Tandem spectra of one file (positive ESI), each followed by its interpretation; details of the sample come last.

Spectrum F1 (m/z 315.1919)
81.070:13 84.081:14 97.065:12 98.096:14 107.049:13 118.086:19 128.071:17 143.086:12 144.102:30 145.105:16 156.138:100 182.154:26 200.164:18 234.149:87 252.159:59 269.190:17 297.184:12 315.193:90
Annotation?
Assigned ions: 252.159 C14H22NO3+, 234.149 C14H20NO2+, 156.138 C9H18NO+. Tentative composition C15H27N2O5+. Confidence 0.55. Observed at 174 s.

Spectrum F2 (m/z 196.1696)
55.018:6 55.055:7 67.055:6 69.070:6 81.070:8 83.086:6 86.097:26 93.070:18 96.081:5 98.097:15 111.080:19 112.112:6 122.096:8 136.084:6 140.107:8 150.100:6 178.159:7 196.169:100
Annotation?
Assigned ions: 140.107 C8H14NO+, 122.096 C8H12N+, 111.080 C7H11O+, 98.097 C6H12N+, 93.070 C7H9+, 86.097 C5H12N+. Composition C12H22NO+; not identified further. Confidence 0.93. Observed at 175 s.

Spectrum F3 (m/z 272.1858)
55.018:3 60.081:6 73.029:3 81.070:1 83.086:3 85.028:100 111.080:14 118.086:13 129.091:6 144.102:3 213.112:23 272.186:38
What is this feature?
Fragments: 213.112 C11H17O4+, 111.080 C7H11O+, 85.028 C4H5O2+. acylcarnitine; CAR 7:1; C14H25NO4; [M+H]+. Observed at 176 s.

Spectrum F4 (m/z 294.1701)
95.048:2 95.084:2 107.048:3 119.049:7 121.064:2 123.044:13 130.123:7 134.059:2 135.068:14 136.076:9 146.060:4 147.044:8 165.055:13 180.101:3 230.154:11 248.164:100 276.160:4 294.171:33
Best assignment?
Peaks explained: 248.164 C15H22NO2+, 165.055 C9H9O3+. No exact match. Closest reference: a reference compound, CC(CO)NC(Cc1ccc(O)cc1)C(=O)O ([M+H]+ 240.1230), shifted by +54.0470 (+C4H6). 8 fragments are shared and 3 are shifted. Likely C16H23NO4, observed as [M+H]+. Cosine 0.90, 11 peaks. Observed at 176 s.

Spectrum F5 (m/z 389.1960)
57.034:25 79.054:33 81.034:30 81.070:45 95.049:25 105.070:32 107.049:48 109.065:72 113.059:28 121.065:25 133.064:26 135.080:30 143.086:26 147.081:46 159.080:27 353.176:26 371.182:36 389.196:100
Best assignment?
Main product ions: 147.081 C10H11O+, 109.065 C7H9O+, 107.049 C7H7O+. Composition C22H29O6+; not identified further. Confidence 1.00. Observed at 178 s.

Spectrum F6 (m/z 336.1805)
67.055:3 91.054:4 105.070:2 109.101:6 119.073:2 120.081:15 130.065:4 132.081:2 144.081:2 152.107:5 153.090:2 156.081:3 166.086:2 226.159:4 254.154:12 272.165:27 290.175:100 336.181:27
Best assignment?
Fragments: 290.175 C17H24NO3+, 272.165 C17H22NO2+. Ion C18H26NO5+, likely [M+H]+ of C18H25NO5; structure open. Confidence 0.93. Observed at 181 s.

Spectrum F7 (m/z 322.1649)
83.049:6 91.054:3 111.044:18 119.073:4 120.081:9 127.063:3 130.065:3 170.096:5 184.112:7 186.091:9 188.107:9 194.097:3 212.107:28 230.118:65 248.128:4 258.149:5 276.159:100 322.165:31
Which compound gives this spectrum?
Fragment formulas: 276.159 C16H22NO3+, 230.118 C14H16NO2+, 212.107 C14H14NO+. Ion C17H24NO5+, likely [M+H]+ of C17H23NO5; structure open. Confidence 0.95. Observed at 182 s.

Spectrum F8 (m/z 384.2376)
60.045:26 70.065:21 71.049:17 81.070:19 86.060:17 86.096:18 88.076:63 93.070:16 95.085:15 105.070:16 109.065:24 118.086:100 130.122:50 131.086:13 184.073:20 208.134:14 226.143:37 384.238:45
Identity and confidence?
Assigned ions: 226.143 C12H20NO3+, 130.122 C7H16NO+, 118.086 C5H12NO2+, 88.076 C4H10NO+. Tentative composition C20H34NO6+. Confidence 0.80. Observed at 186 s.

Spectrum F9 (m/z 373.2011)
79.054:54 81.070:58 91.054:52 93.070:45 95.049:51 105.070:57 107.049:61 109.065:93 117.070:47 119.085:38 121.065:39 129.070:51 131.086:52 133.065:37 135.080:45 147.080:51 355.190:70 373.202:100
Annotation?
Main product ions: 355.190 C22H27O4+, 109.065 C7H9O+, 107.049 C7H7O+. Composition C22H29O5+; not identified further. Confidence 1.00. Observed at 192 s.

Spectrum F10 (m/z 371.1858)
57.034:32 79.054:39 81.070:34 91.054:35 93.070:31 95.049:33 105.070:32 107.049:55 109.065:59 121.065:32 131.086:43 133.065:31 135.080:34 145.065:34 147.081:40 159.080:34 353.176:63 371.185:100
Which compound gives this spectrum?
Peaks explained: 353.176 C22H25O4+, 109.065 C7H9O+, 107.049 C7H7O+. Precursor ion composition C22H27O5+; no structure assigned. Observed at 193 s.

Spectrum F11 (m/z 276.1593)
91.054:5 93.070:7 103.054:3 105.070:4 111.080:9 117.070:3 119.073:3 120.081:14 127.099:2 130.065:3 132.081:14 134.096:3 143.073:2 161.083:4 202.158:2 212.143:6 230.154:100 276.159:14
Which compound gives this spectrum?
Main product ions: 230.154 C15H20NO+, 132.081 C9H10N+. Level 3: related to the [M+H]+ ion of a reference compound, CCC=CCCCNC(Cc1ccccc1)C(=O)O, with +O -H2 (+13.9793 Da). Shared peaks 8, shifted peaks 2. That gives C16H21NO3 ([M+H]+). The scaffold is a hypothesis. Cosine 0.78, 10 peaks. Observed at 197 s.

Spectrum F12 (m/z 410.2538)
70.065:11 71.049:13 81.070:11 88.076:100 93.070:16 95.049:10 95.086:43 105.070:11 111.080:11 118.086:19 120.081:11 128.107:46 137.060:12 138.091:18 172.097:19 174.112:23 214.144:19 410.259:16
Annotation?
Assigned ions: 214.144 C11H20NO3+, 174.112 C8H16NO3+, 172.097 C8H14NO3+, 128.107 C7H14NO+, 95.086 C7H11+, 88.076 C4H10NO+. Tentative composition C22H36NO6+. Confidence 0.85. Observed at 200 s.

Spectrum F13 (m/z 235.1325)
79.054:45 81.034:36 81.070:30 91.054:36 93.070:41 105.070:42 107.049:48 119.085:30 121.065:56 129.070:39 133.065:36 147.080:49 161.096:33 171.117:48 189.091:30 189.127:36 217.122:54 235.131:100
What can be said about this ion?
Unknown. Observed at 204 s.

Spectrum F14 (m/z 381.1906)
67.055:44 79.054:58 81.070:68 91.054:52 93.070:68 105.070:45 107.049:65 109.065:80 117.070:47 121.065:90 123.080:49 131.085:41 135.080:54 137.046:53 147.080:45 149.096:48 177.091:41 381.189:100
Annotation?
Main product ions: 121.065 C8H9O+, 109.065 C7H9O+. Ion C20H29O7+, likely [M+H]+ of C20H28O7; structure open. Confidence 0.82. Observed at 206 s.

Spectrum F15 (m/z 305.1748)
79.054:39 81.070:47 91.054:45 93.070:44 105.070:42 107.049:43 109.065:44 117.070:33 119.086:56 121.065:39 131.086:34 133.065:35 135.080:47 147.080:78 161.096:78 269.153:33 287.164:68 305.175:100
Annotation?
Fragment formulas: 287.164 C18H23O3+, 161.096 C11H13O+, 147.080 C10H11O+. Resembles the [M+H-H2O]+ spectrum of 12,15-dihydroxy-7-methyl-8-oxabicyclo[11.3.0]hexadeca-2,10-dien-9-one (CC1CCCC=CC2CC(O)CC2C(O)C=CC(=O)O1, m/z 263.1642); the precursor differs by +C2H2O. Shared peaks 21, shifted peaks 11. That gives C18H25O4+. The formula is firmer than the structure. Observed at 208 s.

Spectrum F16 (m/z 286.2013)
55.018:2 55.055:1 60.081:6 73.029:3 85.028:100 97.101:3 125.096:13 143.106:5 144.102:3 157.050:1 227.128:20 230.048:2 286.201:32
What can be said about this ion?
Main product ions: 227.128 C12H19O4+, 125.096 C8H13O+, 85.028 C4H5O2+, 60.081 C3H10N+. Composition C15H28NO4+; not identified further. Confidence 1.00. Observed at 209 s.

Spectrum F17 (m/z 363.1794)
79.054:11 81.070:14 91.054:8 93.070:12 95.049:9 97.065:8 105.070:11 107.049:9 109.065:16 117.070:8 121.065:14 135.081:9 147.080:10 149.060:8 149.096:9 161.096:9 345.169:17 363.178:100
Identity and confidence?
No annotation. Observed at 210 s.

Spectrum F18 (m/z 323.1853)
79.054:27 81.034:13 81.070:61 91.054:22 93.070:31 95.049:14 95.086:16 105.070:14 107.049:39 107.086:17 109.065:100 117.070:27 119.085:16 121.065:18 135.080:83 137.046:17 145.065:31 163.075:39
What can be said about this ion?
Peaks explained: 163.075 C10H11O2+, 109.065 C7H9O+, 107.049 C7H7O+, 81.070 C6H9+. Composition C18H27O5+; not identified further. Confidence 1.00. Observed at 211 s.

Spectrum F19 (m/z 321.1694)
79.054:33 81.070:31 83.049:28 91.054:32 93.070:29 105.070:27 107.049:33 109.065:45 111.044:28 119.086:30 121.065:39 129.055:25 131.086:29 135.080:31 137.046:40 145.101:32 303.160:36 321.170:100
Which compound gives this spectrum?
Peaks explained: 121.065 C8H9O+, 109.065 C7H9O+, 107.049 C7H7O+, 79.054 C6H7+. Composition C18H25O5+; not identified further. Confidence 0.96. Observed at 212 s.

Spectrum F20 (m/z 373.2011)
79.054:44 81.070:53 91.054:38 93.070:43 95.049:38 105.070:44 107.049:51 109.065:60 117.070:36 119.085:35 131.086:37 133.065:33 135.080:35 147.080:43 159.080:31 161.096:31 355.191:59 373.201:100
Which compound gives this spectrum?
Fragment formulas: 355.191 C22H27O4+, 109.065 C7H9O+. Composition C22H29O5+; not identified further. Confidence 1.00. Observed at 215 s.

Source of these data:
Source given for the study: environmental samples
Mass spectrometer: Q Exactive
This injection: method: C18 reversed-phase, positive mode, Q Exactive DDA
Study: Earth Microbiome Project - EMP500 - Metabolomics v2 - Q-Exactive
